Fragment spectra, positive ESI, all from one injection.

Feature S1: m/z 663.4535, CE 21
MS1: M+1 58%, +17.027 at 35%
76.0511 1
383.1400 1 C22H24O4P+
436.3239 1
439.2028 6 C26H32O4P+
495.2658 53 C30H40O4P+ loss of C12H24
496.2682 2
501.2329 1
551.3279 60 C34H48O4P+ loss of C8H16
552.3308 2
607.3908 49 C38H56O4P+ loss of C4H8
608.3954 2
639.8476 1
653.8976 1
663.4534 100 C42H64O4P+ (precursor)
Annotation?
Level 2: Tris(2,4-di-tert-butylphenyl)phosphate | C42H63O4P | [M+H]+ | CC(C)(C)c1ccc(OP(=O)(Oc2ccc(C(C)(C)C)cc2C(C)(C)C)Oc2ccc(C(C)(C)C)cc2C(C)(C)C)c(C(C)(C)C)c1 Isomers are not excluded. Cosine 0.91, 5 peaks. Eluted at 21.3 min.

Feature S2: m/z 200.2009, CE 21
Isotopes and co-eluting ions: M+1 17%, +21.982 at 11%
74.0964 1
84.0808 1
98.0965 1
140.1433 33 C9H18N+ loss of C3H8O
141.1467 1
168.1747 1
200.2009 100 C12H26NO+ (precursor)
What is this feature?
The ion is C12H26NO+. Eluted at 21.2 min.

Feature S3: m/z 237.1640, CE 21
50.0020 2
65.8991 2
93.0549 2
107.0854 2 C8H11+ loss of C10H10
131.0855 38 C10H11+ loss of C8H10
219.1742 2
222.1403 2
237.1637 100 C18H21+ (precursor)
Which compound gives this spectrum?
The ion is C18H21+. Eluted at 21.3 min.
Possible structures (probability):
- 1,1-bis(3,5-dimethylphenyl)ethanol, Cc1cc(C)cc(C(C)(O)c2cc(C)cc(C)c2)c1 as [M+H-H2O]+ (8%)
- 4-[1-(3,4-dimethylphenyl)ethenyl]-1,2-dimethylbenzene, C=C(c1ccc(C)c(C)c1)c1ccc(C)c(C)c1 as [M+H]+ (5%)
- 1-[1-(3,5-dimethylphenyl)ethenyl]-3,5-dimethylbenzene, C=C(c1cc(C)cc(C)c1)c1cc(C)cc(C)c1 as [M+H]+ (4%)
- 1,1-bis(2,5-dimethylphenyl)ethanol, Cc1ccc(C)c(C(C)(O)c2cc(C)ccc2C)c1 as [M+H-H2O]+ (3%)
- not listed (80%)

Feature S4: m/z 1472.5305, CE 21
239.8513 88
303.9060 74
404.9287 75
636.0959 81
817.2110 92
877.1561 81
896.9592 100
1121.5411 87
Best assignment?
No annotation. Eluted at 21.2 min.

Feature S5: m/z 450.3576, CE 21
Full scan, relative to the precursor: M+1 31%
60.0808 100 C3H10N+
67.0041 1
121.8499 1
149.0231 5 C8H5O3+
167.0335 1
391.2836 6 C24H39O4+ loss of C3H9N
450.3578 16 C27H48NO4+ (precursor)
Annotation?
The ion is C27H48NO4+. Eluted at 21.3 min.

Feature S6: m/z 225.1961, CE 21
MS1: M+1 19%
88.1121 1 C5H14N+ loss of C8H11NO
100.1120 6 C6H14N+ (piece *NC1CCCCC1)
102.1277 6 C6H16N+ loss of C7H9NO
143.1178 1 C7H15N2O+ (piece *NC(=O)NC1CCCCC1)
171.1463 1
225.1961 100 C13H25N2O+ (precursor)
What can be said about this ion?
[M+H]+ of C13H24N2O: Dicyclohexylurea, O=C(NC1CCCCC1)NC1CCCCC1. Likely class: Organic carbonic acids and derivatives. Eluted at 21.3 min.
Possible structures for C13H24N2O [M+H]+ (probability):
- Dicyclohexylurea, O=C(NC1CCCCC1)NC1CCCCC1 (92%)
- not listed (8%)

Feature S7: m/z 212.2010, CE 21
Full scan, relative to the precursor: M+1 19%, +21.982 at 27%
70.0652 2 C4H8N+ loss of C9H18O
72.0808 5 C4H10N+ loss of C9H16O
72.9370 1
84.0809 1 C5H10N+ loss of C8H16O
86.0965 3 C5H12N+ loss of C8H14O
98.0961 1 C6H12N+ loss of C7H14O
112.1120 5 C7H14N+ loss of C6H12O
140.1433 4 C9H18N+ loss of C4H8O
152.1433 9 C10H18N+ loss of C3H8O
159.0964 1
170.1539 3 C10H20NO+ loss of C3H6
212.2009 100 C13H26NO+ (precursor)
Annotation?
The ion is C13H26NO+. Eluted at 21.2 min.

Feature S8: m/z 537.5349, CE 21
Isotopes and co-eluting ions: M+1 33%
281.2953 26 C18H37N2+
282.2791 48 C18H36NO+
299.0625 2
299.3057 48 C18H39N2O+
376.7159 3
464.1327 3
537.5351 100 C34H69N2O2+ (precursor)
Identity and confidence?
The ion is C34H69N2O2+. Eluted at 21.2 min.

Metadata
Source: Homo sapiens; human cytomegalovirus
Mass spectrometer: Thermo Orbitrap Exploris 240
Sample metadata: material: cultured primary fibroblast cells; dose: 100 ug/mL; method: positive mode, reversed phase C18; strain: primary human foreskin fibroblasts (HFF); treatment: HCMV infection with phosphonoacetic acid; time: 72 hours post infection
Dataset: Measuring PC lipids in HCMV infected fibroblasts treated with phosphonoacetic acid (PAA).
